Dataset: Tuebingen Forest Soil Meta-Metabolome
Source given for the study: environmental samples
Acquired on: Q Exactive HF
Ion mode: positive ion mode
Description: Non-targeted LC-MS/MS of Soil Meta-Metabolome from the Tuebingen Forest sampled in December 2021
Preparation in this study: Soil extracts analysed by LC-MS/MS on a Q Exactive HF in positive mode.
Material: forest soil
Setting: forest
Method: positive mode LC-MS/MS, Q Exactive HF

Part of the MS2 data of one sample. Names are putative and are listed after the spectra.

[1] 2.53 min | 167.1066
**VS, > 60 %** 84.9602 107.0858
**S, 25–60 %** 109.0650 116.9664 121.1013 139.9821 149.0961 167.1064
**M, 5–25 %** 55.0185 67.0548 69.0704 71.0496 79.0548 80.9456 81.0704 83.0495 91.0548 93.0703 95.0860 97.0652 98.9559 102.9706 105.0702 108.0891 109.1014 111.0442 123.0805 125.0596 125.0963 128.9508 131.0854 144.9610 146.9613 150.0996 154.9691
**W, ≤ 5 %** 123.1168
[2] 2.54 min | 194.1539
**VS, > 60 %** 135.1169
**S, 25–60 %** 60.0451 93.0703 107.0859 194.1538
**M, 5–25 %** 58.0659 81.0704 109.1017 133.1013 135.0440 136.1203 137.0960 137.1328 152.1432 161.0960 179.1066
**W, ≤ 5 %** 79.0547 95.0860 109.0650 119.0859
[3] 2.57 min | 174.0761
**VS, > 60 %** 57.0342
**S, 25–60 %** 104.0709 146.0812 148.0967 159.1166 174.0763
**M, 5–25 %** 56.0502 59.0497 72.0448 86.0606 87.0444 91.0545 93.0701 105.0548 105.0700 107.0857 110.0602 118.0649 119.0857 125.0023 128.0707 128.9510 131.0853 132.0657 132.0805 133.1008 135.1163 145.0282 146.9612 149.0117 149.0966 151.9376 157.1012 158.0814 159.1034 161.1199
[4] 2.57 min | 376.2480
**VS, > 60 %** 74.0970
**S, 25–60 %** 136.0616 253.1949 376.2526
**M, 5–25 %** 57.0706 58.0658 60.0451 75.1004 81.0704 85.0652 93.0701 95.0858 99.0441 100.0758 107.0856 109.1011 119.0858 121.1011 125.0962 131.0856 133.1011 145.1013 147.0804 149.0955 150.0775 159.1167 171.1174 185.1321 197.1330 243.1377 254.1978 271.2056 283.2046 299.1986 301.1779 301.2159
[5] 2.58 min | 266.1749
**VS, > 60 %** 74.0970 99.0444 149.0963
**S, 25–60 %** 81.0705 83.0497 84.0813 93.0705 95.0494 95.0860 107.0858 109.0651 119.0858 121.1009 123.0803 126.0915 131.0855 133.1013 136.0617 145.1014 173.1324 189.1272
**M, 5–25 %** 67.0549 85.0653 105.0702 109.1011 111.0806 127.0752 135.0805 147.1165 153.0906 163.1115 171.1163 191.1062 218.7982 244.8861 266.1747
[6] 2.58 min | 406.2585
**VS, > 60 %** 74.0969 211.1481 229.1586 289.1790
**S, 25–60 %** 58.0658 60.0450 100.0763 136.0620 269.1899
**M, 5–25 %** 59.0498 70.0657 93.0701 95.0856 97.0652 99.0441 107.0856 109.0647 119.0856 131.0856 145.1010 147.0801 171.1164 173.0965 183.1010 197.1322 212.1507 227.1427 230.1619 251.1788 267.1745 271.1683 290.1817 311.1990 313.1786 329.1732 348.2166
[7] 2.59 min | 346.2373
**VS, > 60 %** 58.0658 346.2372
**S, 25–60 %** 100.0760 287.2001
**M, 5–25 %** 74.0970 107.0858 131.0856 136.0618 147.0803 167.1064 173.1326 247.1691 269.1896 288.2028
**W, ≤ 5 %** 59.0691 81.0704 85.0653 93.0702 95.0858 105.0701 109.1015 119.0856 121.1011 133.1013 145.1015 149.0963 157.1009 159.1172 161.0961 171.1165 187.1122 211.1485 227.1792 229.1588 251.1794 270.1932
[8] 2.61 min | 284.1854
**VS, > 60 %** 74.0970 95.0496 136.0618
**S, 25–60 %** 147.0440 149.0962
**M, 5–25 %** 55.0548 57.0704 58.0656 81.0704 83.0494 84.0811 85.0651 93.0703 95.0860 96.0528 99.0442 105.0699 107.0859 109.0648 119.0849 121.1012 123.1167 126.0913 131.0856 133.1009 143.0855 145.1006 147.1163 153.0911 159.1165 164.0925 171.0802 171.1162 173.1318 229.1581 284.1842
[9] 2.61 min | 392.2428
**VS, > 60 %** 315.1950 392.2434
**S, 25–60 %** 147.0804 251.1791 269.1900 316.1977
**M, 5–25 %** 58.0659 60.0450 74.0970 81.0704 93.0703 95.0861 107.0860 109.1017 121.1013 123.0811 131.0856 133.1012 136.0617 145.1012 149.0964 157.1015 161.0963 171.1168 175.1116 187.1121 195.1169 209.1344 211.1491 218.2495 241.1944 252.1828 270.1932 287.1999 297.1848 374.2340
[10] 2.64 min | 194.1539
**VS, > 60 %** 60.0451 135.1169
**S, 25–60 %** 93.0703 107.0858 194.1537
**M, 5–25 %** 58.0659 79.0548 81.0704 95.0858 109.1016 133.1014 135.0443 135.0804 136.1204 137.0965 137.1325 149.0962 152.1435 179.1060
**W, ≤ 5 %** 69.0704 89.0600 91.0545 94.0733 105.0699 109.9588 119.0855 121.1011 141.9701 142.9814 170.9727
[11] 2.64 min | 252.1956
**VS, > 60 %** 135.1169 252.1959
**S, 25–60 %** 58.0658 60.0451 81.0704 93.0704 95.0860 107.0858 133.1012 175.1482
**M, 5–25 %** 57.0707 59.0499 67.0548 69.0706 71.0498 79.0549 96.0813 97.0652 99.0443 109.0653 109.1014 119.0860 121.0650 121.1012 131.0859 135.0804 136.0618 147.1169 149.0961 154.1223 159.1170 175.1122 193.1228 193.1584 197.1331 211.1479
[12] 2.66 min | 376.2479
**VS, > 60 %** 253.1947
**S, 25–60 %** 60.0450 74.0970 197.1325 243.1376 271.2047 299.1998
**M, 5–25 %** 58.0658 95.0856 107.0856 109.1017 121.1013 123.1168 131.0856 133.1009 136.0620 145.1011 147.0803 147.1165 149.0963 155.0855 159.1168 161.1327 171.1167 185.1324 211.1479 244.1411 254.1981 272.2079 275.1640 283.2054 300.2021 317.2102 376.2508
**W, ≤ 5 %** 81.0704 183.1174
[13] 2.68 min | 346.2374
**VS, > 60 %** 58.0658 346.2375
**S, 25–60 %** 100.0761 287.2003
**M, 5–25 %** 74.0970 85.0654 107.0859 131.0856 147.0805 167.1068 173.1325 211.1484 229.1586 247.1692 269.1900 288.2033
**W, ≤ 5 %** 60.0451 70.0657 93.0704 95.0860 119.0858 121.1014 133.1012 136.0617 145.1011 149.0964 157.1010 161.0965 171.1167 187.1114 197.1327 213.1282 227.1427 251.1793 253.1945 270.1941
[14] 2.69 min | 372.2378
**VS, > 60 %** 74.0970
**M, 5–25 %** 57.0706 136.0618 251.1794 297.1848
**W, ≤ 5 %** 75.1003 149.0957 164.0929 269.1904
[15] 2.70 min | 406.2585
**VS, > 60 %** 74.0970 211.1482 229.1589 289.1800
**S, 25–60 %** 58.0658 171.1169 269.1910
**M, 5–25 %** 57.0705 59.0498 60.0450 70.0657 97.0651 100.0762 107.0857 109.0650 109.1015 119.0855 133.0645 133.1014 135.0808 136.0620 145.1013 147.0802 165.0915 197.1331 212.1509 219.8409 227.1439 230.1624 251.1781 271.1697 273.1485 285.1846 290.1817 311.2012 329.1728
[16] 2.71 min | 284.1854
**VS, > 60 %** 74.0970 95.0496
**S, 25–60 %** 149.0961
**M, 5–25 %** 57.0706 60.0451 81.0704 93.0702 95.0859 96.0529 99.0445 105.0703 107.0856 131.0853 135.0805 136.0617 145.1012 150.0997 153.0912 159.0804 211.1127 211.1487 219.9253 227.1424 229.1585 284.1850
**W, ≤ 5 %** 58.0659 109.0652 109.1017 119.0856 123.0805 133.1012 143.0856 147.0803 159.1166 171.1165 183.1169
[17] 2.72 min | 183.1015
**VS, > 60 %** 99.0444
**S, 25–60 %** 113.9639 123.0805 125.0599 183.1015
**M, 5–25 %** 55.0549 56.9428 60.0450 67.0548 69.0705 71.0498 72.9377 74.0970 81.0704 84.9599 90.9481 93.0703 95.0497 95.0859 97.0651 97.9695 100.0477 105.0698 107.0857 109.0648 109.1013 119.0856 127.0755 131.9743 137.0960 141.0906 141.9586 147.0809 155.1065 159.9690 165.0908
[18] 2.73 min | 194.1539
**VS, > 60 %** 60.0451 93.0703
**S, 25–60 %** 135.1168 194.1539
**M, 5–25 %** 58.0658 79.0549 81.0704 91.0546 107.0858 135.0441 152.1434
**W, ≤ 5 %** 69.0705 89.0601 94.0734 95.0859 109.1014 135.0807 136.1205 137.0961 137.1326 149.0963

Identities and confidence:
1 (167.1066): The ion is C10H15O2+. May be an in-source fragment.
2 (194.1539): Fragments: 107.0859 C8H11+, 93.0703 C7H9+, 81.0704 C6H9+, 60.0451 C2H6NO+. The ion is C12H20NO+. Estimated probability 0.99.
3 (174.0761): The ion is C7H12NO4+.
4 (376.2480): Peaks explained: 253.1949 C19H25+, 74.0970 C4H12N+. The ion is C22H34NO4+. Estimated probability 1.00.
5 (266.1749): The ion is C15H24NO3+.
6 (406.2585): The ion is C23H36NO5+.
7 (346.2373): The ion is C21H32NO3+.
8 (284.1854): The ion is C15H26NO4+.
9 (392.2428): Main product ions: 315.1950 C20H27O3+, 251.1791 C19H23+. The ion is C22H34NO5+. Likely class: Prenol lipids. Estimated probability 1.00.
10 (194.1539): The ion is C12H20NO+.
11 (252.1956): Fragments: 175.1482 C13H19+, 119.0860 C9H11+, 107.0858 C8H11+, 95.0860 C7H11+, 93.0704 C7H9+, 81.0704 C6H9+. The ion is C15H26NO2+. Estimated probability 0.93.
12 (376.2479): Peaks explained: 253.1947 C19H25+, 243.1376 C16H19O2+. The ion is C22H34NO4+. Estimated probability 1.00.
13 (346.2374): Assigned ions: 287.2003 C19H27O2+, 269.1900 C19H25O+, 147.0805 C10H11O+, 100.0761 C5H10NO+, 74.0970 C4H12N+, 58.0658 C3H8N+. The ion is C21H32NO3+. Estimated probability 0.99.
14 (372.2378): The ion is C19H34NO6+. Another ion of the same compound would help confirm this. Estimated probability 0.92.
15 (406.2585): The ion is C23H36NO5+.
16 (284.1854): The ion is C15H26NO4+. Estimated probability 1.00.
17 (183.1015): The ion is C10H15O3+.
18 (194.1539): Fragments: 107.0858 C8H11+, 93.0703 C7H9+, 60.0451 C2H6NO+. The ion is C12H20NO+. Estimated probability 0.99.
